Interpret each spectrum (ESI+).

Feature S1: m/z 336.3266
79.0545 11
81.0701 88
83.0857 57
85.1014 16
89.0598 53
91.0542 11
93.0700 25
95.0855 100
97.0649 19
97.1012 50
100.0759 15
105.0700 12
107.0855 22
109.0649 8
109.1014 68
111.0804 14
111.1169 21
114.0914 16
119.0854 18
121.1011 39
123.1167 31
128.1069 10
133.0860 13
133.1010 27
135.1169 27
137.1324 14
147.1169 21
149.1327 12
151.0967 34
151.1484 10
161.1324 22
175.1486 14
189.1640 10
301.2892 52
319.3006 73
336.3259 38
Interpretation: Ion C22H42NO+, likely [M+H]+ of C22H41NO; structure open. Confidence 0.94. It comes off at 11.8 min.
Assigned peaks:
336.3259 = C22H42NO+ precursor
319.3006 = C22H39O+ loss of NH3
301.2892 = C22H37+ loss of H2O + NH3
175.1486 = C13H19+
161.1324 = C12H17+
151.1484 = C11H19+
149.1327 = C11H17+
147.1169 = C11H15+
137.1324 = C10H17+
135.1169 = C10H15+
128.1069 = C7H14NO+
123.1167 = C9H15+
119.0854 = C9H11+
114.0914 = C6H12NO+
111.1169 = C8H15+
111.0804 = C7H11O+
109.1014 = C8H13+
109.0649 = C7H9O+
107.0855 = C8H11+
105.0700 = C8H9+
100.0759 = C5H10NO+
97.1012 = C7H13+
97.0649 = C6H9O+
95.0855 = C7H11+
93.0700 = C7H9+
91.0542 = C7H7+
85.1014 = C6H13+
83.0857 = C6H11+
81.0701 = C6H9+
79.0545 = C6H7+

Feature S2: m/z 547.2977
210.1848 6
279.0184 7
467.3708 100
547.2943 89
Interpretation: Unassigned. It comes off at 11.8 min.

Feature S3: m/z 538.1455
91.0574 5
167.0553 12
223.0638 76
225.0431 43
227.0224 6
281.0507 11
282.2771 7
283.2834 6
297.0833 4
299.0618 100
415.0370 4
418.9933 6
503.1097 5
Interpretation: Unknown. It comes off at 11.9 min.

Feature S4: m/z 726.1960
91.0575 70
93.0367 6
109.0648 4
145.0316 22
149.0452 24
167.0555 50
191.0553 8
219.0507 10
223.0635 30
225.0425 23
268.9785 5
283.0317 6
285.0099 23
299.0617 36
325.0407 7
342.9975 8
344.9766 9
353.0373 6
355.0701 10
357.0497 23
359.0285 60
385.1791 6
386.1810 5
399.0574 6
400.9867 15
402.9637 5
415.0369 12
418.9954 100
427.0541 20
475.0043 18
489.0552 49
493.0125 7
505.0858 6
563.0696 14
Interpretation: Not annotated. It comes off at 11.9 min.

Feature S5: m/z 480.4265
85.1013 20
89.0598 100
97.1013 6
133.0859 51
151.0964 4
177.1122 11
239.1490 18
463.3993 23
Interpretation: Ion C26H58NO6+, likely [M+NH4]+ of C26H54O6; structure open. Confidence 0.94. It comes off at 11.9 min.
Possible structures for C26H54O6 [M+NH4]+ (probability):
55% 2-[2-[2-[2-(2-hexadecoxyethoxy)ethoxy]ethoxy]ethoxy]ethanol, CCCCCCCCCCCCCCCCOCCOCCOCCOCCOCCO
45% other
Assigned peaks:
463.3993 = C26H55O6+ loss of NH3
239.1490 = C10H23O6+
151.0964 = C6H15O4+
97.1013 = C7H13+
85.1013 = C6H13+

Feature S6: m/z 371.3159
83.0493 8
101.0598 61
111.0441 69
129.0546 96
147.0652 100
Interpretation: [M+H]+ of C22H42O4. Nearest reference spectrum Di(2-ethylhexyl) adipate, CCCCC(CC)COC(=O)CCCCC(=O)OCC(CC)CCCC; the fit is partial, so an isomer is as likely. It comes off at 11.9 min.
Assigned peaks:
147.0652 = C6H11O4+
129.0546 = C6H9O3+
111.0441 = C6H7O2+
101.0598 = C5H9O2+
83.0493 = C5H7O+

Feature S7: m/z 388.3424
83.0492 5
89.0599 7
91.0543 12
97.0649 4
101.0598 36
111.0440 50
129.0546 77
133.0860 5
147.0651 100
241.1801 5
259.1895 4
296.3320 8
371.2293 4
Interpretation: Best structure, with high confidence: Di(2-ethylhexyl) adipate, CCCCC(CC)COC(=O)CCCCC(=O)OCC(CC)CCCC (C22H42O4, [M+NH4]+). Confidence 0.90. It comes off at 11.9 min.
Possible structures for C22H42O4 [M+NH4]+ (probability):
90% Di(2-ethylhexyl) adipate, CCCCC(CC)COC(=O)CCCCC(=O)OCC(CC)CCCC
10% other
Assigned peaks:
296.3320 = C20H42N+ loss of C2H4O4
147.0651 = C6H11O4+
129.0546 = C6H9O3+
111.0440 = C6H7O2+
101.0598 = C5H9O2+
97.0649 = C6H9O+
91.0543 = C7H7+
83.0492 = C5H7O+

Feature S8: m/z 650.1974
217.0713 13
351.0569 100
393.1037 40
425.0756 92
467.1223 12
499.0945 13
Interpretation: Unknown. It comes off at 12.0 min.

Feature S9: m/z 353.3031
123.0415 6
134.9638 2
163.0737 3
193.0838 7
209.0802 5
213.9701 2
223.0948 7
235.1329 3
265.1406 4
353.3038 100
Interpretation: Not annotated. It comes off at 12.0 min.

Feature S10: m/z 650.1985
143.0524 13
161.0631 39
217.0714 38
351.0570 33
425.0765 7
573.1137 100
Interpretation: No confident match or formula. It comes off at 12.1 min.

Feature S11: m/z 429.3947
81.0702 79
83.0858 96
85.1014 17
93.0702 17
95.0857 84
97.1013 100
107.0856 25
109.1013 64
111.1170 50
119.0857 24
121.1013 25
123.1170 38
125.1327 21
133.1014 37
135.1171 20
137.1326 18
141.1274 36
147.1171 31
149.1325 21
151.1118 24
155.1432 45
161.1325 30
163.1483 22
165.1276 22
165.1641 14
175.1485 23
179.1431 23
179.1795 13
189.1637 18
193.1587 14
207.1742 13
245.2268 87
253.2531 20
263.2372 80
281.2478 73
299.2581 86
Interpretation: Ion C26H53O4+, likely [M+H]+ of C26H52O4; structure open. Class: Fatty Acyls. Confidence 0.99. It comes off at 12.1 min.
Assigned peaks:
299.2581 = C18H35O3+
253.2531 = C17H33O+
207.1742 = C14H23O+
193.1587 = C13H21O+
189.1637 = C14H21+
179.1795 = C13H23+
179.1431 = C12H19O+
175.1485 = C13H19+
165.1641 = C12H21+
165.1276 = C11H17O+
163.1483 = C12H19+
161.1325 = C12H17+
155.1432 = C10H19O+
151.1118 = C10H15O+
149.1325 = C11H17+
147.1171 = C11H15+
141.1274 = C9H17O+
137.1326 = C10H17+
135.1171 = C10H15+
125.1327 = C9H17+
123.1170 = C9H15+
119.0857 = C9H11+
111.1170 = C8H15+
109.1013 = C8H13+
107.0856 = C8H11+
97.1013 = C7H13+
95.0857 = C7H11+
93.0702 = C7H9+
85.1014 = C6H13+
83.0858 = C6H11+
81.0702 = C6H9+

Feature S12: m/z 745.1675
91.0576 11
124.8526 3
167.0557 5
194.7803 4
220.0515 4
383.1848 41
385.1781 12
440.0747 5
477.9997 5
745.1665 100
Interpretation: Unassigned. It comes off at 12.1 min.

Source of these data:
Source given for the study: environmental samples
Acquired on: Q Exactive
Preparation in this study: DOM solid-phase extracted on PPL cartridges, eluted with methanol; LC-MS on Q Exactive.
Setting: water depth 25 m
Material: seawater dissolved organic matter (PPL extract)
Extract: PPL solid-phase extraction, methanol
Project: DOM - Patagonia Fjord
MassIVE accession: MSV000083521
